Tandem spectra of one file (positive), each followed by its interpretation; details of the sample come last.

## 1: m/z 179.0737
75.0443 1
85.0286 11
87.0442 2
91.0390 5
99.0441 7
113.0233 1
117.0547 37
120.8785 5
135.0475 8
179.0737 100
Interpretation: The ion is C7H15O3S+. Confidence 0.95. RT 0.6 min.
Annotated peaks: 179.0737: C7H15O3S+ (precursor); 135.0475: C5H11O2S+ (C2H4O lost); 117.0547: C5H9O3+ (C2H6S lost); 99.0441: C5H7O2+ (C2H8OS lost); 91.0390: C3H7O3+ (C4H8S lost); 87.0442: C4H7O2+ (C3H8OS lost); 85.0286: C4H5O2+ (C3H10OS lost)
Chance of each structure for C7H15O3S [M]+: 14% C[S+](C)CCC(=O)OCCO (in silico); 6% C[S+](C)CC1OCC(O)C1O; 80% none of these

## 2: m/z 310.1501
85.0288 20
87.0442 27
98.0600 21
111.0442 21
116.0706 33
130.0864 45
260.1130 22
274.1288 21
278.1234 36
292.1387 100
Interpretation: The ion is C12H24NO8+. Confidence 1.00. RT 0.7 min.
Annotated peaks: 292.1387: C12H22NO7+ (H2O lost); 278.1234: C11H20NO7+ (CH4O lost); 274.1288: C12H20NO6+ (2 H2O lost); 260.1130: C11H18NO6+ (CH6O2 lost); 130.0864: C6H12NO2+; 116.0706: C5H10NO2+; 111.0442: C6H7O2+; 98.0600: C5H8NO+; 87.0442: C4H7O2+; 85.0288: C4H5O2+

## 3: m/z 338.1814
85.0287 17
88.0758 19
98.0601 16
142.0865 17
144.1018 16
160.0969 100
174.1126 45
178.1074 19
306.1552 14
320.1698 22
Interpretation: The ion is C14H28NO8+. Confidence 0.99. RT 0.7 min.
Annotated peaks: 320.1698: C14H26NO7+ (H2O lost); 306.1552: C13H24NO7+ (CH4O lost); 178.1074: C7H16NO4+; 174.1126: C8H16NO3+; 160.0969: C7H14NO3+; 144.1018: C7H14NO2+; 142.0865: C7H12NO2+; 98.0601: C5H8NO+; 88.0758: C4H10NO+; 85.0287: C4H5O2+

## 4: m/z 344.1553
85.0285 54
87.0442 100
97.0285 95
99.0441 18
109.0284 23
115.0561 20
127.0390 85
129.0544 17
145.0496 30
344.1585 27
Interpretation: Ion C12H26NO10+, likely [M+NH4]+ of C12H22O10; structure open. Likely class: Organooxygen compounds. Confidence 1.00. RT 0.7 min.
Annotated peaks: 344.1585: C12H26NO10+ (precursor); 145.0496: C6H9O4+; 129.0544: C6H9O3+; 127.0390: C6H7O3+; 109.0284: C6H5O2+; 99.0441: C5H7O2+; 97.0285: C5H5O2+; 87.0442: C4H7O2+; 85.0285: C4H5O2+

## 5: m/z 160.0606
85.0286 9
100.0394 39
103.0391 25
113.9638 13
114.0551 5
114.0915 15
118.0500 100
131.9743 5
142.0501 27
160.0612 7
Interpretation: The ion is C6H10NO4+. Confidence 1.00. RT 0.8 min.
Annotated peaks: 160.0612: C6H10NO4+ (precursor); 142.0501: C6H8NO3+ (H2O lost); 118.0500: C4H8NO3+ (C2H2O lost); 114.0551: C5H8NO2+ (CH2O2 lost); 103.0391: C4H7O3+ (C2H3NO lost); 100.0394: C4H6NO2+ (C2H4O2 lost); 85.0286: C4H5O2+ (C2H5NO2 lost)

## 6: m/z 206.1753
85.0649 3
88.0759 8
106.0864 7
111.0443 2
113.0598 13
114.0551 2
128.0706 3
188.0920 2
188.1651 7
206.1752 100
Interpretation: Ion C10H24NO3+, likely [M+H]+ of C10H23NO3; structure open. Confidence 0.81. RT 0.9 min.
Annotated peaks: 206.1752: C10H24NO3+ (precursor); 188.1651: C10H22NO2+ (H2O lost); 113.0598: C6H9O2+ (C4H15NO lost); 106.0864: C4H12NO2+; 88.0759: C4H10NO+; 85.0649: C5H9O+

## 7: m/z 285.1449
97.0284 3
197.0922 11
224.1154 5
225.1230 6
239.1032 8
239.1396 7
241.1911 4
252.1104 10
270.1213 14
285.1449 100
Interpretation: The ion is C13H21N2O5+. Likely class: Carboxylic acids and derivatives. Confidence 1.00. RT 0.9 min.
Annotated peaks: 285.1449: C13H21N2O5+ (precursor); 270.1213: C12H18N2O5+•; 252.1104: C12H16N2O4+•; 239.1396: C12H19N2O3+ (CH2O2 lost); 239.1032: C11H15N2O4+ (C2H6O lost); 225.1230: C11H17N2O3+ (C2H4O2 lost); 224.1154: C11H16N2O3+•; 197.0922: C9H13N2O3+ (C4H8O2 lost); 97.0284: C5H5O2+

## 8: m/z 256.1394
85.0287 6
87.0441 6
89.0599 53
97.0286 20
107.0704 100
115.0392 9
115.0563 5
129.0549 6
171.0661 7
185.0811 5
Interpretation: Ion C9H22NO7+, likely [M+NH4]+ of C9H18O7; structure open. Confidence 0.99. RT 0.9 min.
Annotated peaks: 185.0811: C9H13O4+ (H9NO3 lost); 171.0661: C8H11O4+ (CH11NO3 lost); 129.0549: C6H9O3+; 115.0392: C5H7O3+; 107.0704: C4H11O3+; 97.0286: C5H5O2+; 89.0599: C4H9O2+; 87.0441: C4H7O2+; 85.0287: C4H5O2+

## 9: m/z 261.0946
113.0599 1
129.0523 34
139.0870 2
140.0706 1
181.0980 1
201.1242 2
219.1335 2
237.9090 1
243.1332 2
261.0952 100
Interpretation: Ion C9H18NaO7+, likely [M+Na]+ of C9H18O7; structure open. Confidence 0.96. RT 1.0 min.
Annotated peaks: 261.0952: C9H18NaO7+ (precursor); 129.0523: C4H10NaO3+

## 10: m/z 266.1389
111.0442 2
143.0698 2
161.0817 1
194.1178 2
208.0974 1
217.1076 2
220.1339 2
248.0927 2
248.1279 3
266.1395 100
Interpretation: The ion is C14H20NO4+. Confidence 0.96. RT 1.1 min.
Annotated peaks: 266.1395: C14H20NO4+ (precursor); 248.1279: C14H18NO3+ (H2O lost); 220.1339: C13H18NO2+ (CH2O2 lost); 208.0974: C11H14NO3+ (C3H6O lost); 194.1178: C11H16NO2+ (C3H4O2 lost); 161.0817: C7H13O4+; 143.0698: C7H11O3+; 111.0442: C6H7O2+

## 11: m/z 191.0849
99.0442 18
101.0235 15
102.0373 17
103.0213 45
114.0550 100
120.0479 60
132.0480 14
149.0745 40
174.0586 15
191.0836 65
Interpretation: Ion C7H15N2O2S+, likely [M+H]+ of C7H14N2O2S; structure open. Likely class: Carboxylic acids and derivatives. Confidence 0.87. RT 1.1 min.
Annotated peaks: 191.0836: C7H15N2O2S+ (precursor); 174.0586: C7H12NO2S+ (NH3 lost); 149.0745: C5H13N2OS+ (C2H2O lost); 132.0480: C5H10NOS+ (C2H5NO lost); 120.0479: C4H10NOS+ (C3H5NO lost); 114.0550: C5H8NO2+ (C2H7NS lost); 103.0213: C4H7OS+ (C3H8N2O lost); 102.0373: C4H8NS+ (C3H7NO2 lost); 99.0442: C5H7O2+ (C2H8N2S lost)
Chance of each structure for C7H14N2O2S [M+H]+: 20% S-[2-(3-aminopropanoylamino)ethyl] ethanethioate, CC(=O)SCCNC(=O)CCN; 4% CC(=O)NCCC(=O)SCCN (in silico); 76% none of these

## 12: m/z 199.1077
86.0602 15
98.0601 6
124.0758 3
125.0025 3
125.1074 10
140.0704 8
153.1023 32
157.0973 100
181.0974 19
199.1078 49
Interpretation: The ion is C9H15N2O3+. Confidence 1.00. RT 1.2 min.
Annotated peaks: 199.1078: C9H15N2O3+ (precursor); 181.0974: C9H13N2O2+ (H2O lost); 157.0973: C7H13N2O2+ (C2H2O lost); 153.1023: C8H13N2O+ (CH2O2 lost); 140.0704: C7H10NO2+ (C2H5NO lost); 125.1074: C7H13N2+ (C2H2O3 lost); 98.0601: C5H8NO+; 86.0602: C4H8NO+

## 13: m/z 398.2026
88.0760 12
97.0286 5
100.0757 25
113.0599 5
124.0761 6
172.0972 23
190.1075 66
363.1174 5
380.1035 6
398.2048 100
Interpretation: Ion formula probably C16H32NO10+. Confidence 0.67. RT 1.2 min.
Annotated peaks: 398.2048: C16H32NO10+ (precursor); 190.1075: C8H16NO4+; 172.0972: C8H14NO3+; 124.0761: C7H10NO+; 113.0599: C6H9O2+; 100.0757: C5H10NO+; 97.0286: C5H5O2+; 88.0760: C4H10NO+

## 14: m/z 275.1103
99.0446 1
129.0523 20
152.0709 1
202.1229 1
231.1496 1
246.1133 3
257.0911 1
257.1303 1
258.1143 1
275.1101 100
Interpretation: Ion C10H20NaO7+, likely [M+Na]+ of C10H20O7; structure open. Confidence 0.94. RT 1.2 min.
Annotated peaks: 275.1101: C10H20NaO7+ (precursor); 129.0523: C4H10NaO3+; 99.0446: C5H7O2+
Chance of each structure for C10H20O7 [M+Na]+: 7% CC(O)C(CO)OC1OC(C)C(O)C(O)C1O (in silico); 4% CC1OC(OCCOCCO)C(O)C(O)C1O (in silico); 89% none of these

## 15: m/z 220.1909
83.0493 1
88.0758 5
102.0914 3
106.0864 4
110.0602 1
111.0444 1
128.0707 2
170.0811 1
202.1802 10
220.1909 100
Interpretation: The ion is C11H26NO3+. Confidence 0.97. RT 1.2 min.
Annotated peaks: 220.1909: C11H26NO3+ (precursor); 202.1802: C11H24NO2+ (H2O lost); 106.0864: C4H12NO2+; 102.0914: C5H12NO+; 88.0758: C4H10NO+; 83.0493: C5H7O+

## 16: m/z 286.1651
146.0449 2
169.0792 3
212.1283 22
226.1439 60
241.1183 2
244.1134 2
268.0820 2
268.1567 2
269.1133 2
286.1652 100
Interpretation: The ion is C14H24NO5+. Confidence 0.99. RT 1.4 min.
Annotated peaks: 286.1652: C14H24NO5+ (precursor); 226.1439: C12H20NO3+ (C2H4O2 lost); 212.1283: C11H18NO3+ (C3H6O2 lost)

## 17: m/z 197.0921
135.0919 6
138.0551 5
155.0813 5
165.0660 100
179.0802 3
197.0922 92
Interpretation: The ion is C9H13N2O3+. Confidence 0.99. RT 1.4 min.
Annotated peaks: 197.0922: C9H13N2O3+ (precursor); 165.0660: C8H9N2O2+ (CH4O lost); 155.0813: C7H11N2O2+ (C2H2O lost); 138.0551: C7H8NO2+ (C2H5NO lost); 135.0919: C8H11N2+ (CH2O3 lost)

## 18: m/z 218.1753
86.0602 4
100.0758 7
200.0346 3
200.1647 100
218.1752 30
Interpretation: Ion C11H24NO3+, likely [M+H]+ of C11H23NO3; structure open. Confidence 0.87. RT 1.5 min.
Annotated peaks: 218.1752: C11H24NO3+ (precursor); 200.1647: C11H22NO2+ (H2O lost); 100.0758: C5H10NO+; 86.0602: C4H8NO+

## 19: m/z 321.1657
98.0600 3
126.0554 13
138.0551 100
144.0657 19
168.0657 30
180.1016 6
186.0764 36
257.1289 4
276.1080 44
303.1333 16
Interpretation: The ion is C13H25N2O7+. Likely class: Organooxygen compounds. Confidence 1.00. RT 1.5 min.
Annotated peaks: 276.1080: C11H18NO7+ (C2H7N lost); 186.0764: C8H12NO4+; 180.1016: C10H14NO2+; 168.0657: C8H10NO3+; 144.0657: C6H10NO3+; 138.0551: C7H8NO2+; 126.0554: C6H8NO2+

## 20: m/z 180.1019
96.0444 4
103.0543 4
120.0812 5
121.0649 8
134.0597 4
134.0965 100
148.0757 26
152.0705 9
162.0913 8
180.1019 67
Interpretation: Ion C10H14NO2+, likely [M+H]+ of C10H13NO2; structure open. Confidence 0.92. RT 1.7 min.
Annotated peaks: 180.1019: C10H14NO2+ (precursor); 162.0913: C10H12NO+ (H2O lost); 152.0705: C8H10NO2+ (C2H4 lost); 148.0757: C9H10NO+ (CH4O lost); 134.0965: C9H12N+ (CH2O2 lost); 121.0649: C8H9O+ (C2H5NO lost); 120.0812: C8H10N+ (C2H4O2 lost); 103.0543: C8H7+ (C2H7NO2 lost)
Chance of each structure for C10H13NO2 [M+H]+: 6% N-Methylphenylalanine, CNC(Cc1ccccc1)C(=O)O; 4% fusaric acid, CCCCc1ccc(C(=O)O)nc1; 90% none of these

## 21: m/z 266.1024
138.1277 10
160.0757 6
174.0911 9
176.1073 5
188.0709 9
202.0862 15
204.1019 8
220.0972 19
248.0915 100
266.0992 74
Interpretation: Ion C13H16NO5+, likely [M+H]+ of C13H15NO5; structure open. Confidence 0.88. RT 1.7 min.
Annotated peaks: 248.0915: C13H14NO4+ (H2O lost); 220.0972: C12H14NO3+ (CH2O2 lost); 204.1019: C12H14NO2+ (CH2O3 lost); 202.0862: C12H12NO2+ (CH2O2 + H2O lost); 188.0709: C11H10NO2+ (C2H6O3 lost); 176.1073: C11H14NO+ (C2H2O4 lost); 174.0911: C11H12NO+ (C2H4O4 lost); 160.0757: C10H10NO+

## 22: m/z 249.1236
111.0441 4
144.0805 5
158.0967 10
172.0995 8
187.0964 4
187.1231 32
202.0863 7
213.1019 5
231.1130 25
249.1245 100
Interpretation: The ion is C13H17N2O3+. Confidence 1.00. RT 1.7 min.
Annotated peaks: 249.1245: C13H17N2O3+ (precursor); 231.1130: C13H15N2O2+ (H2O lost); 213.1019: C13H13N2O+ (2 H2O lost); 202.0863: C12H12NO2+ (CH5NO lost); 187.1231: C12H15N2+ (CH2O3 lost); 172.0995: C11H12N2+•; 158.0967: C11H12N+ (C2H5NO3 lost); 144.0805: C10H10N+; 111.0441: C6H7O2+

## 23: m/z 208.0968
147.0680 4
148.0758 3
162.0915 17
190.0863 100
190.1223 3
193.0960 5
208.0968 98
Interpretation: Ion C11H14NO3+, likely [M+H]+ of C11H13NO3; structure open. Confidence 0.84. RT 1.8 min.
Annotated peaks: 208.0968: C11H14NO3+ (precursor); 190.0863: C11H12NO2+ (H2O lost); 162.0915: C10H12NO+ (CH2O2 lost)

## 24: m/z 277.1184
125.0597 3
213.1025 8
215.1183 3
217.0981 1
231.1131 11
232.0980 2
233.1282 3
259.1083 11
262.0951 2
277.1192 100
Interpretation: The ion is C14H17N2O4+. Confidence 1.00. RT 1.8 min.
Annotated peaks: 277.1192: C14H17N2O4+ (precursor); 262.0951: C13H14N2O4+•; 259.1083: C14H15N2O3+ (H2O lost); 233.1282: C13H17N2O2+ (CO2 lost); 232.0980: C13H14NO3+ (CH3NO lost); 231.1131: C13H15N2O2+ (CH2O2 lost); 217.0981: C12H13N2O2+ (C2H4O2 lost); 215.1183: C13H15N2O+ (CH2O3 lost); 213.1025: C13H13N2O+ (CH2O2 + H2O lost); 125.0597: C7H9O2+

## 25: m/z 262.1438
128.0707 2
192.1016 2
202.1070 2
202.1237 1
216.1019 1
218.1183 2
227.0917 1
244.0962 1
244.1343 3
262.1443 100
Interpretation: The ion is C15H20NO3+. Confidence 0.99. RT 1.8 min.
Annotated peaks: 262.1443: C15H20NO3+ (precursor); 244.1343: C15H18NO2+ (H2O lost); 218.1183: C13H16NO2+ (C2H4O lost); 216.1019: C13H14NO2+ (C2H6O lost); 202.1237: C13H16NO+ (C2H4O2 lost); 192.1016: C11H14NO2+ (C4H6O lost); 128.0707: C6H10NO2+

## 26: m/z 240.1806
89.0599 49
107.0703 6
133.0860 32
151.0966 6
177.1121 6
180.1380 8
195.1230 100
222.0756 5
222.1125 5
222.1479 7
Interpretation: Ion C10H26NO5+, likely [M+NH4]+ of C10H22O5; structure open. Likely class: Organooxygen compounds. Confidence 0.93. RT 1.9 min.
Annotated peaks: 195.1230: C8H19O5+ (C2H7N lost); 177.1121: C8H17O4+ (C2H9NO lost); 151.0966: C6H15O4+ (C4H11NO lost); 107.0703: C4H11O3+; 89.0599: C4H9O2+
Chance of each structure for C10H22O5 [M+NH4]+: 43% 3,6,9,12-Tetraoxatetradecan-1-ol, CCOCCOCCOCCOCCO; 57% none of these

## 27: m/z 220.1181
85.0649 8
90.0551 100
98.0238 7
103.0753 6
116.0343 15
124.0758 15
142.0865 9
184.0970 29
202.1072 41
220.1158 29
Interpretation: [M+H]+ of pantothenic acid (C9H17NO5); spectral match. CC(C)(CO)C(O)C(=O)NCCC(=O)O Regioisomers cannot be ruled out by MS2. (Organic oxygen compounds > Organooxygen compounds). RT 1.9 min.
Annotated peaks: 220.1158: C9H18NO5+ (precursor); 202.1072: C9H16NO4+ (H2O lost); 184.0970: C9H14NO3+ (2 H2O lost); 142.0865: C7H12NO2+ (C2H6O3 lost); 124.0758: C7H10NO+ (C2H8O4 lost); 116.0343: C4H6NO3+; 103.0753: C5H11O2+; 98.0238: C4H4NO2+; 90.0551: C3H8NO2+; 85.0649: C5H9O+

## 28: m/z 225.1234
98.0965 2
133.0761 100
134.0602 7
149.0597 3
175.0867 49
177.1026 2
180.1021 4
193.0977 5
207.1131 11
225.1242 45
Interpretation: Ion C11H17N2O3+, likely [M+H]+ of C11H16N2O3; structure open. Likely class: Benzene and substituted derivatives. Confidence 0.89. RT 1.9 min.
Annotated peaks: 225.1242: C11H17N2O3+ (precursor); 207.1131: C11H15N2O2+ (H2O lost); 193.0977: C10H13N2O2+ (CH4O lost); 175.0867: C10H11N2O+ (CH6O2 lost); 134.0602: C8H8NO+ (C3H9NO2 lost); 133.0761: C8H9N2+ (C3H8O3 lost)

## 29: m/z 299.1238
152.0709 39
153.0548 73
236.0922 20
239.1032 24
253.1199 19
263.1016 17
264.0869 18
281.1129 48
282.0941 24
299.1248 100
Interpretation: The ion is C13H19N2O6+. Likely class: Carboxylic acids and derivatives. Confidence 1.00. RT 1.9 min.
Annotated peaks: 299.1248: C13H19N2O6+ (precursor); 281.1129: C13H17N2O5+ (H2O lost); 264.0869: C13H14NO5+ (H2O + NH3 lost); 239.1032: C11H15N2O4+ (C2H4O2 lost); 236.0922: C12H14NO4+ (CH5NO2 lost); 153.0548: C8H9O3+; 152.0709: C8H10NO2+

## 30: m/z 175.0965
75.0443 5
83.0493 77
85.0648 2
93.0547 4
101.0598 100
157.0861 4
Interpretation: The ion is C8H15O4+. Confidence 1.00. RT 2.0 min.
Annotated peaks: 101.0598: C5H9O2+ (C3H6O2 lost); 93.0547: C3H9O3+ (C5H6O lost); 83.0493: C5H7O+ (C3H8O3 lost); 75.0443: C3H7O2+

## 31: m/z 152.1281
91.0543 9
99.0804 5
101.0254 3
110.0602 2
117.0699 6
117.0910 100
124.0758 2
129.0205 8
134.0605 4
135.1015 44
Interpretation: Ion C6H18NO3+, likely [M+NH4]+ of C6H14O3; structure open. Confidence 0.98. RT 2.0 min.
Annotated peaks: 135.1015: C6H15O3+ (NH3 lost); 117.0910: C6H13O2+ (H2O + NH3 lost); 99.0804: C6H11O+ (2 H2O + NH3 lost)
Chance of each structure for C6H14O3 [M+NH4]+: 25% Trimethylolpropane, CCC(CO)(CO)CO; 13% 1,1'-oxydi-2-propanol, CC(O)COCC(C)O; 3% 3-(3-hydroxypropoxy)propan-1-ol, OCCCOCCCO; 59% none of these

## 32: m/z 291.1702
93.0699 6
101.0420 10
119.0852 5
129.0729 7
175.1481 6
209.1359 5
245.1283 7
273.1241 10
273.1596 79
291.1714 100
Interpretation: Ion formula probably C16H23N2O3+. Confidence 0.70. RT 2.0 min.
Annotated peaks: 291.1714: C16H23N2O3+ (precursor); 273.1596: C16H21N2O2+ (H2O lost); 245.1283: C14H17N2O2+ (C2H6O lost); 175.1481: C13H19+; 119.0852: C9H11+; 93.0699: C7H9+
Chance of each structure for C16H22N2O3 [M+H]+: 25% Procaterol, CCC(NC(C)C)C(O)c1ccc(O)c2nc(O)ccc12; 75% none of these

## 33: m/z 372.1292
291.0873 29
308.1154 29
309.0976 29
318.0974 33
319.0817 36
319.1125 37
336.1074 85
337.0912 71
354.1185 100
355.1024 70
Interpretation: The ion is C16H22NO9+. Confidence 1.00. RT 2.2 min.
Annotated peaks: 355.1024: C16H19O9+ (NH3 lost); 354.1185: C16H20NO8+ (H2O lost); 337.0912: C16H17O8+ (H2O + NH3 lost); 336.1074: C16H18NO7+ (2 H2O lost); 319.0817: C16H15O7+ (2 H2O + NH3 lost); 318.0974: C16H16NO6+ (3 H2O lost); 309.0976: C15H17O7+ (CH5NO2 lost); 291.0873: C15H15O6+ (CH7NO3 lost)

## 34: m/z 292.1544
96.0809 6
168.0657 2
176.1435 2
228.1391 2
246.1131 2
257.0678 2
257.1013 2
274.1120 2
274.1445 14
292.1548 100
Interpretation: Ion C16H22NO4+, likely [M+H]+ of C16H21NO4; structure open. Confidence 0.89. RT 2.2 min.
Annotated peaks: 292.1548: C16H22NO4+ (precursor); 274.1445: C16H20NO3+ (H2O lost); 246.1131: C14H16NO3+ (C2H6O lost); 228.1391: C15H18NO+ (CH2O2 + H2O lost); 176.1435: C12H18N+; 168.0657: C8H10NO3+; 96.0809: C6H10N+
Chance of each structure for C16H21NO4 [M+H]+: 10% O=C1CC2CC3C(=O)C4(O)N5CCCC13C4(C2)C(O)CC5; 90% none of these

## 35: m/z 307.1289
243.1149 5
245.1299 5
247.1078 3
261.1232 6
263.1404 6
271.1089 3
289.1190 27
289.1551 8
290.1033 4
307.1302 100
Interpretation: The ion is C15H19N2O5+. Confidence 1.00. RT 2.4 min.
Annotated peaks: 307.1302: C15H19N2O5+ (precursor); 290.1033: C15H16NO5+ (NH3 lost); 289.1190: C15H17N2O4+ (H2O lost); 271.1089: C15H15N2O3+ (2 H2O lost); 261.1232: C14H17N2O3+ (CH2O2 lost); 247.1078: C13H15N2O3+ (C2H4O2 lost)

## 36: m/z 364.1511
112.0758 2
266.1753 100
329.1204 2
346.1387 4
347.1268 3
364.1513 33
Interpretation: Unassigned. RT 2.5 min.

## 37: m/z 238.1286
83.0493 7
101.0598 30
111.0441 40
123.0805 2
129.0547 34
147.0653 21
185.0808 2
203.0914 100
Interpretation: The ion is C9H20NO6+. Likely class: Hydroxy acids and derivatives. Confidence 1.00. RT 2.6 min.
Annotated peaks: 203.0914: C9H15O5+ (H2O + NH3 lost); 147.0653: C6H11O4+ (C3H9NO2 lost); 129.0547: C6H9O3+; 111.0441: C6H7O2+; 101.0598: C5H9O2+; 83.0493: C5H7O+

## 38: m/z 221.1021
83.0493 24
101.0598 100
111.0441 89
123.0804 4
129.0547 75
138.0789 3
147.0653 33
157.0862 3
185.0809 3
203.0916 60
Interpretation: The ion is C9H17O6+. Confidence 1.00. RT 2.6 min.
Annotated peaks: 203.0916: C9H15O5+ (H2O lost); 147.0653: C6H11O4+ (C3H6O2 lost); 129.0547: C6H9O3+ (C3H8O3 lost); 123.0804: C8H11O+ (CH6O5 lost); 111.0441: C6H7O2+; 101.0598: C5H9O2+; 83.0493: C5H7O+

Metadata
Source given for the study: environmental samples
Acquired on: Q Exactive
Run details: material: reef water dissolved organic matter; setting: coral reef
Project: Moorea2021 Diel PearlJam Recharge
Accession: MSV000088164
